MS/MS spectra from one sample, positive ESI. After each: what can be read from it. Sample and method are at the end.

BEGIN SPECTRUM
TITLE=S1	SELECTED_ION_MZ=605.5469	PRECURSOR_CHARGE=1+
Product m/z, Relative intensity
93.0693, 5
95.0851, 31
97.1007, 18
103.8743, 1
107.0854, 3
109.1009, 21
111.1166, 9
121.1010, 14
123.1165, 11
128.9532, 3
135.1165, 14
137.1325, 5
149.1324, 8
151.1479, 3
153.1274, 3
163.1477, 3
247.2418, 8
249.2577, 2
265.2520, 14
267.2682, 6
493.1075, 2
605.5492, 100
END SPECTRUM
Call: C39H73O4+; most likely C39H74O5 as [M+H-H2O]+. No structure assigned. Class: Glycerolipids. RT 11.5 min.
Assigned peaks: 605.5492 precursor | 267.2682 C18H35O+ | 265.2520 C18H33O+ | 249.2577 C18H33+ | 247.2418 C18H31+ | 163.1477 C12H19+ | 153.1274 C10H17O+ | 151.1479 C11H19+ | 149.1324 C11H17+ | 137.1325 C10H17+ | 135.1165 C10H15+ | 123.1165 C9H15+ | 121.1010 C9H13+ | 111.1166 C8H15+ | 109.1009 C8H13+ | 107.0854 C8H11+ | 97.1007 C7H13+ | 95.0851 C7H11+ | 93.0693 C7H9+

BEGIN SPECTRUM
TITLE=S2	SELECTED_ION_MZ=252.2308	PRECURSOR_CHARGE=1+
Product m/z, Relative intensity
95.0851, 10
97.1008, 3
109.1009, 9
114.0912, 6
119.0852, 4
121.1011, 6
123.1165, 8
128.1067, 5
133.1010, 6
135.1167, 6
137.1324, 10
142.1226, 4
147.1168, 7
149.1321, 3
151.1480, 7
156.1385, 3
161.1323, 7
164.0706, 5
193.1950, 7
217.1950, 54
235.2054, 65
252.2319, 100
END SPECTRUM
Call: Composition C16H30NO+; not identified further. Class: Fatty Acyls. RT 11.6 min.
Assigned peaks: 252.2319 precursor | 235.2054 C16H27O+ | 217.1950 C16H25+ | 193.1950 C14H25+ | 156.1385 C9H18NO+ | 151.1480 C11H19+ | 149.1321 C11H17+ | 142.1226 C8H16NO+ | 137.1324 C10H17+ | 135.1167 C10H15+ | 133.1010 C10H13+ | 128.1067 C7H14NO+ | 123.1165 C9H15+ | 121.1011 C9H13+ | 119.0852 C9H11+ | 114.0912 C6H12NO+ | 109.1009 C8H13+ | 97.1008 C7H13+ | 95.0851 C7H11+

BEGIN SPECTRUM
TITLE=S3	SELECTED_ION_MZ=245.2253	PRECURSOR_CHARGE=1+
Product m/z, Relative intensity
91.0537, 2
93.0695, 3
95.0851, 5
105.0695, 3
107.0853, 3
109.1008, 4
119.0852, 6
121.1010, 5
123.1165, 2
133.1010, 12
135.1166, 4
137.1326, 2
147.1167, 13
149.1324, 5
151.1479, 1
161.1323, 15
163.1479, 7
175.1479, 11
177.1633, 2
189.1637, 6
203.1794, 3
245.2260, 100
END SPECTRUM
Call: Composition C18H29+; not identified further. RT 11.9 min.
Assigned peaks: 245.2260 precursor | 203.1794 C15H23+ | 189.1637 C14H21+ | 177.1633 C13H21+ | 175.1479 C13H19+ | 163.1479 C12H19+ | 161.1323 C12H17+ | 151.1479 C11H19+ | 149.1324 C11H17+ | 147.1167 C11H15+ | 137.1326 C10H17+ | 135.1166 C10H15+ | 133.1010 C10H13+ | 123.1165 C9H15+ | 121.1010 C9H13+ | 119.0852 C9H11+ | 109.1008 C8H13+ | 107.0853 C8H11+ | 105.0695 C8H9+ | 95.0851 C7H11+ | 93.0695 C7H9+ | 91.0537 C7H7+

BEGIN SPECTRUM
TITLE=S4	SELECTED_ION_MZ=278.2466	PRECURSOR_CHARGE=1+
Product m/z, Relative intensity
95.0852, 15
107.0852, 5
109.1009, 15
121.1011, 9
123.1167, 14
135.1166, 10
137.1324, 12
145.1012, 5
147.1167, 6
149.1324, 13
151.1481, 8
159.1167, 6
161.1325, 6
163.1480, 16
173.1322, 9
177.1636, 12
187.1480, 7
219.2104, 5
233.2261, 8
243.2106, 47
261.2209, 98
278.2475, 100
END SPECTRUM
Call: Composition C18H32NO+; not identified further. RT 11.9 min.
Assigned peaks: 278.2475 precursor | 261.2209 C18H29O+ | 243.2106 C18H27+ | 233.2261 C17H29+ | 219.2104 C16H27+ | 177.1636 C13H21+ | 163.1480 C12H19+ | 161.1325 C12H17+ | 151.1481 C11H19+ | 149.1324 C11H17+ | 147.1167 C11H15+ | 145.1012 C11H13+ | 137.1324 C10H17+ | 135.1166 C10H15+ | 123.1167 C9H15+ | 121.1011 C9H13+ | 109.1009 C8H13+ | 107.0852 C8H11+ | 95.0852 C7H11+

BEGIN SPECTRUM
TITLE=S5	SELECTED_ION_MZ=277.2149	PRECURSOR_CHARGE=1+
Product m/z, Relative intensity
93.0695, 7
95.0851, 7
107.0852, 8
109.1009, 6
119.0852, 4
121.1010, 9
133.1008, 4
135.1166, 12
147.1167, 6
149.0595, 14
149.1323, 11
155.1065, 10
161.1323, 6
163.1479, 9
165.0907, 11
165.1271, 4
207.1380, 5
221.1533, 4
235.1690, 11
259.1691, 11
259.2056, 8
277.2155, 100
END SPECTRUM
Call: Composition C18H29O2+; not identified further. RT 12.0 min.
Assigned peaks: 277.2155 precursor | 259.2056 C18H27O+ | 235.1690 C15H23O2+ | 221.1533 C14H21O2+ | 207.1380 C13H19O2+ | 165.1271 C11H17O+ | 165.0907 C10H13O2+ | 163.1479 C12H19+ | 161.1323 C12H17+ | 155.1065 C9H15O2+ | 149.1323 C11H17+ | 149.0595 C9H9O2+ | 147.1167 C11H15+ | 135.1166 C10H15+ | 133.1008 C10H13+ | 121.1010 C9H13+ | 119.0852 C9H11+ | 109.1009 C8H13+ | 107.0852 C8H11+ | 95.0851 C7H11+ | 93.0695 C7H9+

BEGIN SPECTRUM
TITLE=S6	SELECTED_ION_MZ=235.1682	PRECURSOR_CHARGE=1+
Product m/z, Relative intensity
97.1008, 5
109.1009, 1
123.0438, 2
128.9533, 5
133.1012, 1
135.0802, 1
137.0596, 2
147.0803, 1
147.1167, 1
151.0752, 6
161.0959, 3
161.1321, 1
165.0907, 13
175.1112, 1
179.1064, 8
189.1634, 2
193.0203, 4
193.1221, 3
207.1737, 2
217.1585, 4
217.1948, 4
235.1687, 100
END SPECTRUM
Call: Composition C15H23O2+; not identified further. RT 12.0 min.
Assigned peaks: 235.1687 precursor | 217.1585 C15H21O+ | 207.1737 C14H23O+ | 193.1221 C12H17O2+ | 189.1634 C14H21+ | 179.1064 C11H15O2+ | 175.1112 C12H15O+ | 165.0907 C10H13O2+ | 161.1321 C12H17+ | 161.0959 C11H13O+ | 151.0752 C9H11O2+ | 147.1167 C11H15+ | 147.0803 C10H11O+ | 137.0596 C8H9O2+ | 135.0802 C9H11O+ | 133.1012 C10H13+ | 123.0438 C7H7O2+ | 109.1009 C8H13+ | 97.1008 C7H13+

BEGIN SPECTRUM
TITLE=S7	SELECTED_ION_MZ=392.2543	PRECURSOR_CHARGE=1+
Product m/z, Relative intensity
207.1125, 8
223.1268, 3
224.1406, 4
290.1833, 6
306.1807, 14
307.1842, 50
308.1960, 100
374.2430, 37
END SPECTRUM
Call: C21H34N3O4+; most likely C21H33N3O4 as [M+H]+. No structure assigned. Class: Benzene and substituted derivatives. RT 12.1 min.
Structure candidates for C21H33N3O4 [M+H]+, most likely first: 0.04 CC(C)(C)C(=O)Nc1cc(NC(=O)C(C)(C)C)c(O)c(NC(=O)C(C)(C)C)c1 (in silico) | 0.04 CC(C)CC(=O)Nc1cc(NC(=O)CC(C)C)c(O)c(NC(=O)CC(C)C)c1 (in silico) | 0.03 CCCCC(=O)Nc1cc(NC(=O)CCCC)c(O)c(NC(=O)CCCC)c1 (in silico) | 0.89 not listed
Assigned peaks: 374.2430 C21H32N3O3+ | 308.1960 C16H26N3O3+ | 306.1807 C16H24N3O3+ | 207.1125 C11H15N2O2+

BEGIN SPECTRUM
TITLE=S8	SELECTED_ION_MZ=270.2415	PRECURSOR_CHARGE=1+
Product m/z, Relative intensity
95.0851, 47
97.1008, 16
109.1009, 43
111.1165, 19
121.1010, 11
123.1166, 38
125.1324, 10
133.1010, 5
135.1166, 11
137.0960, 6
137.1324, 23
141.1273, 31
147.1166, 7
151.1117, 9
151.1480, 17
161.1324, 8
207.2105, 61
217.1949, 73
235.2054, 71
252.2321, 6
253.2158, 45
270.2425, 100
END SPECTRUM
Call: Composition C16H32NO2+; not identified further. RT 12.3 min.
Assigned peaks: 270.2425 precursor | 253.2158 C16H29O2+ | 252.2321 C16H30NO+ | 235.2054 C16H27O+ | 217.1949 C16H25+ | 207.2105 C15H27+ | 151.1480 C11H19+ | 147.1166 C11H15+ | 141.1273 C9H17O+ | 137.1324 C10H17+ | 137.0960 C9H13O+ | 135.1166 C10H15+ | 133.1010 C10H13+ | 125.1324 C9H17+ | 123.1166 C9H15+ | 121.1010 C9H13+ | 111.1165 C8H15+ | 109.1009 C8H13+ | 97.1008 C7H13+ | 95.0851 C7H11+

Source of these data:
Species: Homo sapiens
MS platform: LTQ Orbitrap Velos
Preparation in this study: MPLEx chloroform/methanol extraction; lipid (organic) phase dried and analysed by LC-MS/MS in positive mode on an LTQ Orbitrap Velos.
Sample: time: 18 hours; treatment: mock infection; material: Calu-3 2B4 cells; method: lipidomics, positive mode
Project: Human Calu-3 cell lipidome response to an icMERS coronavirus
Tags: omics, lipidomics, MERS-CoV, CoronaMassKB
